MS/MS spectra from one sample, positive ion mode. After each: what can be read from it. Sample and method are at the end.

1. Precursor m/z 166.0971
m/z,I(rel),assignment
166.097,100,C8H12N3O+ (precursor)
124.085,65,C6H10N3+
125.085,14,
84.044,4,C4H6NO+
107.060,4,C6H7N2+
123.093,4,C7H11N2+
120.079,3,
148.086,3,C8H10N3+
83.063,2,
124.051,2,
145.019,2,
149.096,1,
80.948,1,
Which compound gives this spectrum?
Ion C8H12N3O+, likely [M+H]+ of C8H11N3O; structure open. tR 9.3 min.
Possible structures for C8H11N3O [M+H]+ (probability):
- N-(2,5-dimethylpyrimidin-4-yl)acetamide, CC(=O)Nc1nc(C)ncc1C (in silico): 0.09
- CC(=O)Nc1cnc(C)nc1C (in silico): 0.04
- CC(=O)Nc1nc(C)cnc1C (in silico): 0.04
- other: 0.83

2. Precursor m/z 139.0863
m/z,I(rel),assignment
139.085,100,C7H11N2O+ (precursor)
121.076,43,C7H9N2+
109.076,10,C6H9N2+
111.968,9,
115.958,9,
80.050,7,C5H6N+
108.067,7,
117.967,7,
94.065,7,C6H8N+
119.056,7,
135.973,7,
93.945,6,
123.077,6,
110.087,5,
107.040,4,
124.031,4,
Annotation?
Ion C7H11N2O+, likely [M+H]+ of C7H10N2O; structure open. tR 11.1 min.

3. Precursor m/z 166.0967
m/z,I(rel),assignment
124.086,100,C6H10N3+
166.099,93,C8H12N3O+ (precursor)
125.075,12,
107.058,6,
150.051,6,
83.059,5,C4H7N2+
120.083,5,
117.032,4,
94.063,4,C6H8N+
125.103,4,
What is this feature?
Ion C8H12N3O+, likely [M+H]+ of C8H11N3O; structure open. tR 7.1 min.
Possible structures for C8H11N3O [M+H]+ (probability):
- N-(4,6-dimethylpyrimidin-2-yl)acetamide, CC(=O)Nc1nc(C)cc(C)n1: 0.05
- N-(2,5-dimethylpyrimidin-4-yl)acetamide, CC(=O)Nc1nc(C)ncc1C (in silico): 0.05
- other: 0.90

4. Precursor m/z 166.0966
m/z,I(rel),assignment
166.097,100,C8H12N3O+ (precursor)
124.087,83,C6H10N3+
125.070,7,C6H9N2O+
143.973,6,
86.062,5,
136.958,5,
148.087,5,C8H10N3+
108.080,4,C7H10N+
148.040,4,
84.044,4,C4H6NO+
91.052,4,C7H7+
Best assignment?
Ion C8H12N3O+, likely [M+H]+ of C8H11N3O; structure open. Class: Organonitrogen compounds. tR 7.1 min.
Possible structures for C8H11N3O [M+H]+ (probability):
- N-(4,6-dimethylpyrimidin-2-yl)acetamide, CC(=O)Nc1nc(C)cc(C)n1: 0.05
- N-(2,5-dimethylpyrimidin-4-yl)acetamide, CC(=O)Nc1nc(C)ncc1C (in silico): 0.05
- other: 0.90

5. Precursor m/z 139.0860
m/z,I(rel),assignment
139.086,100,C7H11N2O+ (precursor)
121.076,18,C7H9N2+
111.092,11,C6H11N2+
129.027,7,
137.055,7,
113.965,6,
122.061,6,C7H8NO+
94.070,5,
What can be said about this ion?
Ion C7H11N2O+, likely [M+H]+ of C7H10N2O; structure open. tR 11.1 min.
Possible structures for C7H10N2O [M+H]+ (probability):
- 3,4,5,6-tetrahydro-2H-cyclopenta[c]pyrazole-3a-carbaldehyde, O=CC12CCCC1=NNC2: 0.04
- 2-ethanimidoyl-4-iminopent-2-enal, CC(=N)C=C(C=O)C(C)=N: 0.03
- NC1=CC(O)C2CC=CN12 (in silico): 0.03
- other: 0.90

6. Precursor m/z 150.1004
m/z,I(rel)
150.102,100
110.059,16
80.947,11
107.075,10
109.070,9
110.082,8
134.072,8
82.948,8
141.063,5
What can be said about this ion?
Unassigned. tR 9.6 min.

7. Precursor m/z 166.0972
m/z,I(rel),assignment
124.086,100,C6H10N3+
166.097,96,C8H12N3O+ (precursor)
120.082,6,
148.087,5,C8H10N3+
110.066,5,
82.064,4,C5H8N+
125.089,4,
150.066,4,C7H8N3O+
126.077,4,
142.095,4,
80.942,3,
108.053,3,
107.053,3,
122.087,3,
125.071,3,
143.997,3,
84.043,3,
What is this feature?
Ion C8H12N3O+, likely [M+H]+ of C8H11N3O; structure open. Class: Organonitrogen compounds. tR 8.2 min.
Possible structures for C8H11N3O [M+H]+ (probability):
- N-(4,6-dimethylpyrimidin-2-yl)acetamide, CC(=O)Nc1nc(C)cc(C)n1: 0.05
- N-(2,5-dimethylpyrimidin-4-yl)acetamide, CC(=O)Nc1nc(C)ncc1C (in silico): 0.05
- other: 0.90

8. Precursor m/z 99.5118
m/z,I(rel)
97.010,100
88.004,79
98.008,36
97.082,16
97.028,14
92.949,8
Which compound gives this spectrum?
No annotation. tR 6.9 min.

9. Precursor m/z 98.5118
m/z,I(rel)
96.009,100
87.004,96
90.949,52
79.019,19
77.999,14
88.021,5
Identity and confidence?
Unknown. tR 10.9 min.

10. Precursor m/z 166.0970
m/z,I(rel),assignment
166.097,100,C8H12N3O+ (precursor)
124.087,86,C6H10N3+
106.079,6,
158.087,6,
125.069,5,C6H9N2O+
109.075,4,C6H9N2+
125.083,4,
120.968,4,
126.087,4,
149.078,4,
126.072,3,
148.084,3,
84.042,2,
What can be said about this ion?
Ion C8H12N3O+, likely [M+H]+ of C8H11N3O; structure open. Class: Organonitrogen compounds. tR 7.7 min.
Possible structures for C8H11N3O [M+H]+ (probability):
- N-(2,5-dimethylpyrimidin-4-yl)acetamide, CC(=O)Nc1nc(C)ncc1C (in silico): 0.08
- N-(2,6-dimethylpyrimidin-4-yl)acetamide, CC(=O)Nc1cc(C)nc(C)n1 (in silico): 0.06
- N-(4,6-dimethylpyrimidin-2-yl)acetamide, CC(=O)Nc1nc(C)cc(C)n1: 0.06
- other: 0.80

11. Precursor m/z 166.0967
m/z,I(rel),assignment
166.098,100,C8H12N3O+ (precursor)
124.087,95,C6H10N3+
125.084,30,
148.086,21,C8H10N3+
123.084,7,
80.948,6,
141.066,5,
109.075,5,C6H9N2+
150.064,5,
81.070,4,C6H9+
83.028,4,
125.112,4,
111.054,4,C5H7N2O+
107.053,4,
126.104,3,
81.036,3,
120.057,3,
115.964,3,
126.067,3,
What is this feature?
Ion C8H12N3O+, likely [M+H]+ of C8H11N3O; structure open. tR 8.2 min.

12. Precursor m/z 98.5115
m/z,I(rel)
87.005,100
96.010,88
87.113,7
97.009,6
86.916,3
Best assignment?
No annotation. tR 11.6 min.

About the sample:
Study organism: Escherichia coli
Instrument: maXis 4G
Run details: medium: tryptic soy broth; extract: solid-phase extraction, methanol eluate; material: culture supernatant
Dataset: AMG Bloom Attack
